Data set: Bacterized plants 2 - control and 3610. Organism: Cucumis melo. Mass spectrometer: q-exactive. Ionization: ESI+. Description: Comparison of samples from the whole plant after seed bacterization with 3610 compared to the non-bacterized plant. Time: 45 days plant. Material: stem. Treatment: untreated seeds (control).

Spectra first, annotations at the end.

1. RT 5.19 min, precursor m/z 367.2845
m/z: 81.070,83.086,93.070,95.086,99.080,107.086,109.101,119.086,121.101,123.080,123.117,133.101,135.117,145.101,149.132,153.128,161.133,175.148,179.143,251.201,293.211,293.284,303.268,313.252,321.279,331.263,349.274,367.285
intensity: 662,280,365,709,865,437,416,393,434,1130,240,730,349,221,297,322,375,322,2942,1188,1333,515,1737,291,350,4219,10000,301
ion: C6H9+,C6H11+,C7H9+,C7H11+,C6H11O+,C8H11+,C8H13+,C9H11+,-,-,C9H15+,C10H13+,C10H15+,C11H13+,C11H17+,C10H17O+,C12H17+,C13H19+,C12H19O+,C16H27O2+,C18H29O3+,-,C21H35O+,C22H33O+,C21H37O2+,C22H35O2+,C22H37O3+,precursor
2. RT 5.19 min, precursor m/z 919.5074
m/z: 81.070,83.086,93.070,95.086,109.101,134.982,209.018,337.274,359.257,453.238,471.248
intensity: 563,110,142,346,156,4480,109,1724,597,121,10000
ion: C6H9+,-,-,-,-,CH5NaO4P+,-,C21H37O3+,-,-,C22H41NaO7P+
3. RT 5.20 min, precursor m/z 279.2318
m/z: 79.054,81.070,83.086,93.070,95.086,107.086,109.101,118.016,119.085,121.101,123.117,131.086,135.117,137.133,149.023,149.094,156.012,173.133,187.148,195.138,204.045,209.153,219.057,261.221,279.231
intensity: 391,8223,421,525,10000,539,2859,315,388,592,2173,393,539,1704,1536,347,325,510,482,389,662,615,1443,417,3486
ion: -,C6H9+,C6H11+,C7H9+,C7H11+,C8H11+,C8H13+,-,-,-,C9H15+,-,C10H15+,C10H17+,-,-,-,-,-,-,-,C13H21O2+,-,C18H29O+,precursor
4. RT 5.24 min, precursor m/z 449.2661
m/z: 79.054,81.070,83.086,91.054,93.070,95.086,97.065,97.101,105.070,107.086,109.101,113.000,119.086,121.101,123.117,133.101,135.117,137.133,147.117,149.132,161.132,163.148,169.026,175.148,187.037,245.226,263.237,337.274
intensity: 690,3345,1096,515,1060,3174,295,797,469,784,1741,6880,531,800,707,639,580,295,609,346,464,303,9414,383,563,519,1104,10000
ion: C6H7+,C6H9+,C6H11+,C7H7+,C7H9+,C7H11+,-,C7H13+,C8H9+,C8H11+,C8H13+,CH6O4P+,C9H11+,-,C9H15+,C10H13+,C10H15+,-,C11H15+,-,C12H17+,-,C4H10O5P+,-,C4H12O6P+,C18H29+,C18H31O+,C21H37O3+
5. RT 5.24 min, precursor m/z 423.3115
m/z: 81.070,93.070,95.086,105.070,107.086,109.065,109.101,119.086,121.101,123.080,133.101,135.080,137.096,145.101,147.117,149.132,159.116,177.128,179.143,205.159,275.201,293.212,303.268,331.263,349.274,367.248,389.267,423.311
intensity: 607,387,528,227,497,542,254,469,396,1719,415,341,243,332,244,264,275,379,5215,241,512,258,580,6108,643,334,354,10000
ion: C6H9+,C7H9+,C7H11+,-,C8H11+,C7H9O+,C8H13+,C9H11+,-,C8H11O+,C10H13+,C9H11O+,-,C11H13+,-,C11H17+,C12H15+,C12H17O+,C12H19O+,-,C18H27O2+,C18H29O3+,C21H35O+,C22H35O2+,C22H37O3+,C21H35O5+,-,precursor
6. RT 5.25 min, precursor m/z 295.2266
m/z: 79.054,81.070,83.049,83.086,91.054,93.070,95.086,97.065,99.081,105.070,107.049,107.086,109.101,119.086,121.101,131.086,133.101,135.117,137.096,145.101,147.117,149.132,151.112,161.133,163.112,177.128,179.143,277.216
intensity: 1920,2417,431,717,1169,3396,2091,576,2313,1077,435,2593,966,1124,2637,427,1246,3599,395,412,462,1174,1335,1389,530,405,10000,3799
ion: C6H7+,C6H9+,-,C6H11+,C7H7+,C7H9+,C7H11+,C6H9O+,C6H11O+,C8H9+,-,C8H11+,C8H13+,C9H11+,-,C10H11+,C10H13+,C10H15+,C9H13O+,C11H13+,C11H15+,C11H17+,C10H15O+,C12H17+,C11H15O+,C12H17O+,C12H19O+,C18H29O2+
7. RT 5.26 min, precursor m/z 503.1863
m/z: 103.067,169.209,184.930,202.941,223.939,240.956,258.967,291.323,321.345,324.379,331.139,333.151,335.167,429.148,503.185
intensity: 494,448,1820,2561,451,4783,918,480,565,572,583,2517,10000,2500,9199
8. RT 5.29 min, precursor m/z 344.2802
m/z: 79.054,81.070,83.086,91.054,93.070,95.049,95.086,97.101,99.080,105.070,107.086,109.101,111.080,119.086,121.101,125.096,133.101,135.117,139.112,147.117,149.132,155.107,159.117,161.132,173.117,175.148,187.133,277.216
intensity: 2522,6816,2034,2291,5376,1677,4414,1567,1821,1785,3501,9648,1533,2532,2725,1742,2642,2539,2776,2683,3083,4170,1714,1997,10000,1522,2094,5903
ion: C6H7+,C6H9+,C6H11+,C7H7+,C7H9+,C6H7O+,C7H11+,C7H13+,C6H11O+,C8H9+,C8H11+,C8H13+,C7H11O+,C9H11+,-,C8H13O+,C10H13+,C10H15+,C9H15O+,C11H15+,C11H17+,C9H15O2+,C12H15+,C12H17+,C9H17O3+,C13H19+,C10H19O3+,C18H29O2+
9. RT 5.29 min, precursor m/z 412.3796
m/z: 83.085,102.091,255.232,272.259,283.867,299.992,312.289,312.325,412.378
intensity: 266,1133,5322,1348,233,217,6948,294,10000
ion: -,C5H12NO+,C16H31O2+,C16H34NO2+,-,-,C19H38NO2+,-,precursor
10. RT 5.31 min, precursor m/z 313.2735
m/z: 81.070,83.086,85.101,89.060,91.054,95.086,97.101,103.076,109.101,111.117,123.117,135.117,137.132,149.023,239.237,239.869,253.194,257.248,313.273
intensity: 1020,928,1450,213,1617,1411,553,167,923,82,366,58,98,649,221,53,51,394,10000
ion: C6H9+,C6H11+,C6H13+,-,C7H7+,C7H11+,C7H13+,C5H11O2+,C8H13+,C8H15+,C9H15+,-,C10H17+,-,C16H31O+,-,-,C16H33O2+,precursor
11. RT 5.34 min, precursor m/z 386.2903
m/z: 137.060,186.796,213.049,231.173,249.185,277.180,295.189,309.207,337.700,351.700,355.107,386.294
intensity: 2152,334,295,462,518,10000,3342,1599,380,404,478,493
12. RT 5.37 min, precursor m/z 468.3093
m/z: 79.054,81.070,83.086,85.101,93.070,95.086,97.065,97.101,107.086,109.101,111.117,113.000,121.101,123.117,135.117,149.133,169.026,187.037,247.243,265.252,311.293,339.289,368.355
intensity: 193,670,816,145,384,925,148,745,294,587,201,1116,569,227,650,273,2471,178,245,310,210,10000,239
ion: -,C6H9+,C6H11+,-,-,C7H11+,-,C7H13+,-,C8H13+,-,CH6O4P+,-,-,C10H15+,-,C4H10O5P+,-,-,-,-,C21H39O3+,-
13. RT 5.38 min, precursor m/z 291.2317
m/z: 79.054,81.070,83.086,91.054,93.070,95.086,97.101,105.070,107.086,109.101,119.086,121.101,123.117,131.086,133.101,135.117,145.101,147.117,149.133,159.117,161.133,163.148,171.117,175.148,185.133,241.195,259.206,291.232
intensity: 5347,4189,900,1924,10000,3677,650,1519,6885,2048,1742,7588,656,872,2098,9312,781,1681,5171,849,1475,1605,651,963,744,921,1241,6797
ion: C6H7+,C6H9+,C6H11+,C7H7+,C7H9+,C7H11+,C7H13+,C8H9+,C8H11+,C8H13+,C9H11+,-,C9H15+,C10H11+,C10H13+,C10H15+,C11H13+,C11H15+,C11H17+,C12H15+,C12H17+,C12H19+,-,C13H19+,-,C18H25+,C18H27O+,precursor
14. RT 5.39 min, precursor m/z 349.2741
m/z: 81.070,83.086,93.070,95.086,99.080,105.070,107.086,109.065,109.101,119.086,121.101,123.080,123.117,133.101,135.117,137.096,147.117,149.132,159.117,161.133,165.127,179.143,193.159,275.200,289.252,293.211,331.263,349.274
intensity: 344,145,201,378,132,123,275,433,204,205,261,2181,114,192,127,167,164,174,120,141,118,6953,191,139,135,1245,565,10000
ion: C6H9+,-,-,C7H11+,-,-,-,C7H9O+,-,-,-,C8H11O+,-,-,-,-,-,-,-,-,-,C12H19O+,-,-,-,C18H29O3+,C22H35O2+,precursor
15. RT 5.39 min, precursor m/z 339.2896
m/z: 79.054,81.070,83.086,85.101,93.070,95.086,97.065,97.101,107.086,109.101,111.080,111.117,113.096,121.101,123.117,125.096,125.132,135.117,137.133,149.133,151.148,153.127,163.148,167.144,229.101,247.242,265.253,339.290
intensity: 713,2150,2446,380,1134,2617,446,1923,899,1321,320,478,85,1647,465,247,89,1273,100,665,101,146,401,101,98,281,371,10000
ion: C6H7+,C6H9+,C6H11+,C6H13+,C7H9+,C7H11+,C6H9O+,C7H13+,C8H11+,C8H13+,C7H11O+,C8H15+,-,-,C9H15+,C8H13O+,-,C10H15+,-,C11H17+,-,C10H17O+,C12H19+,-,-,C18H31+,C18H33O+,precursor
16. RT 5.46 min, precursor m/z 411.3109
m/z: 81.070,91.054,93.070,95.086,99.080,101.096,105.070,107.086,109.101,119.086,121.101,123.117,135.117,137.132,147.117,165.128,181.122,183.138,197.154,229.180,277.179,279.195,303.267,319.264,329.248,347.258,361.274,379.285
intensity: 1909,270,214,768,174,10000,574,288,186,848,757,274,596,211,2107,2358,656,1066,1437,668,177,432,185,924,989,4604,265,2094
ion: C6H9+,-,-,C7H11+,-,C6H13O+,C8H9+,-,-,C9H11+,-,-,C10H15+,-,C11H15+,C11H17O+,C11H17O2+,C11H19O2+,C12H21O2+,C13H25O3+,-,C17H27O3+,-,C21H35O2+,C22H33O2+,C22H35O3+,-,C23H39O4+
17. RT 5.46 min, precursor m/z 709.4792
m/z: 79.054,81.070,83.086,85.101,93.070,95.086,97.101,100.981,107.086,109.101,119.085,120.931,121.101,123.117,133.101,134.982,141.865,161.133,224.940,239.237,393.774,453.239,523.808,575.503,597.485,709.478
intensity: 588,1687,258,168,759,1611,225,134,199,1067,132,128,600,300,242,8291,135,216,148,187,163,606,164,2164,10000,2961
ion: C6H7+,C6H9+,-,-,C7H9+,C7H11+,-,-,-,C8H13+,-,-,-,-,-,CH5NaO4P+,-,-,-,-,-,C22H39NaO6P+,-,-,-,precursor
18. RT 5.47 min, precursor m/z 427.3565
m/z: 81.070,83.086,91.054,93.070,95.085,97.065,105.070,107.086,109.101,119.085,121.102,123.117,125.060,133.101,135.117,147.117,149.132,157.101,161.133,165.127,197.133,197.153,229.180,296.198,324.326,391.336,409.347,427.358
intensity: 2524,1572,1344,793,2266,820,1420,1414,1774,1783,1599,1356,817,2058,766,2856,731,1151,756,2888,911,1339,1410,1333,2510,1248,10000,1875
ion: C6H9+,C6H11+,C7H7+,C7H9+,C7H11+,C6H9O+,C8H9+,C8H11+,C8H13+,C9H11+,-,C9H15+,C7H9O2+,C10H13+,C10H15+,C11H15+,C11H17+,C12H13+,C12H17+,C11H17O+,C15H17+,C12H21O2+,-,-,-,C29H43+,C29H45O+,precursor
19. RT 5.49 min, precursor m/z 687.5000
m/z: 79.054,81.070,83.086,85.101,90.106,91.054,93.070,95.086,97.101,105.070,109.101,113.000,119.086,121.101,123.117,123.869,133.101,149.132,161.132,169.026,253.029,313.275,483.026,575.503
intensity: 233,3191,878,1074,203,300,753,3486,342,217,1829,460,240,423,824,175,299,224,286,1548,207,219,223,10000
ion: -,C6H9+,C6H11+,C6H13+,-,-,C7H9+,C7H11+,-,-,C8H13+,CH6O4P+,-,-,C9H15+,-,-,-,-,C4H10O5P+,-,-,-,C37H67O4+
20. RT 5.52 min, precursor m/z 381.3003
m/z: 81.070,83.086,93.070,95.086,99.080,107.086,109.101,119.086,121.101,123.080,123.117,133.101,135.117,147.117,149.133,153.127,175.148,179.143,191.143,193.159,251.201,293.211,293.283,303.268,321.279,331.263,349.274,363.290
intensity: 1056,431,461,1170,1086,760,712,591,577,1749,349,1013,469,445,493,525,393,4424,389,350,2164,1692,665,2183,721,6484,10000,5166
ion: C6H9+,C6H11+,C7H9+,C7H11+,C6H11O+,C8H11+,C8H13+,C9H11+,-,C8H11O+,-,C10H13+,C10H15+,C11H15+,C11H17+,C10H17O+,-,C12H19O+,-,-,C16H27O2+,C18H29O3+,-,C21H35O+,C21H37O2+,C22H35O2+,C22H37O3+,C23H39O3+

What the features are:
1 (367.2845): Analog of FA 18:2;O; mass difference +70.0419, +C4H6O. Ion C22H39O4+, neutral C22H38O4. The link is tentative.
2 (919.5074): The ion is C44H82NaO14P2+. Confidence 0.91.
3 (279.2318): The ion is C18H31O2+. Confidence 1.00.
4 (449.2661): C22H42O7P+; most likely C22H41O7P as [M+H]+. No structure assigned. Confidence 0.97.
Candidates for C22H41O7P [M+H]+, with the chance of each: CCCCCC=CCC=CCCCCCCCC(=O)OCC(O)COP(=O)(O)OC, p=44% | CCCCCC=CCC=CCCCCCCCC(=O)OC(CO)COP(=O)(O)OC (in silico), p=5% | other, p=51%
5 (423.3115): The ion is C25H43O5+. Confidence 0.97.
6 (295.2266): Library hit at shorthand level: FA 18:3;O | C18H30O3 | [M+H]+. Only the carbons, unsaturation and extra oxygens of the chain are known.
7 (503.1863): Not annotated.
8 (344.2802): The ion is C19H38NO4+. Class: Fatty Acyls. Confidence 1.00.
9 (412.3796): C25H50NO3+; most likely C25H49NO3 as [M+H]+. No structure assigned. Confidence 0.89.
Candidates for C25H49NO3 [M+H]+, with the chance of each: CCCCCCCCCCCCCC(=O)OCCN1C(C)(C)CC(O)CC1(C)C (in silico), p=18% | other, p=82%
10 (313.2735): The ion is C19H37O3+.
11 (386.2903): No confident match or formula.
12 (468.3093): C22H47NO7P+; most likely C22H43O7P as [M+NH4]+. No structure assigned. Confidence 0.98.
Candidates for C22H43O7P [M+NH4]+, with the chance of each: CCCCCCCCC=CCCCCCCCC(=O)OCC(O)COP(=O)(O)OC, p=49% | CCCCCCCCC=CCCCCCCCC(=O)OC(CO)COP(=O)(O)OC, p=7% | other, p=44%
13 (291.2317): The ion is C19H31O2+. Class: Fatty Acyls.
14 (349.2741): The ion is C22H37O3+.
15 (339.2896): The ion is C21H39O3+. Class: Glycerolipids.
16 (411.3109): Ion formula probably C24H43O5+. Confidence 0.89.
17 (709.4792): C38H71NaO8P+; most likely C38H71O8P as [M+Na]+. No structure assigned. Confidence 0.99.
Candidates for C38H71O8P [M+Na]+, with the chance of each: CCCCCC=CCC=CCCCCCCCC(=O)OC(COC(=O)CCCCCCCCCCCCCCC)COP(=O)(O)OC, p=30% | CCCCCC=CCC=CCCCCCCCC(=O)OCC(COP(=O)(O)OC)OC(=O)CCCCCCCCCCCCCCC (in silico), p=5% | CCCCCCC=CCC=CCCCCCCCC(=O)OC(COC(=O)CCCCCCCCCCCCCC)COP(=O)(O)OC, p=4% | CCCCCC=CCC=CCCCCCCCCCC(=O)OC(COC(=O)CCCCCCCCCCCCC)COP(=O)(O)OC, p=3% | other, p=58%
18 (427.3565): The ion is C29H47O2+. Class: Steroids and steroid derivatives. Confidence 0.99.
19 (687.5000): C38H72O8P+; most likely C38H71O8P as [M+H]+. No structure assigned. Class: Glycerophospholipids. Confidence 0.99.
Candidates for C38H71O8P [M+H]+, with the chance of each: CCCCCC=CCC=CCCCCCCCC(=O)OC(COC(=O)CCCCCCCCCCCCCCC)COP(=O)(O)OC, p=30% | CCCCCC=CCC=CCCCCCCCC(=O)OCC(COP(=O)(O)OC)OC(=O)CCCCCCCCCCCCCCC (in silico), p=5% | other, p=65%
20 (381.3003): The ion is C23H41O4+.
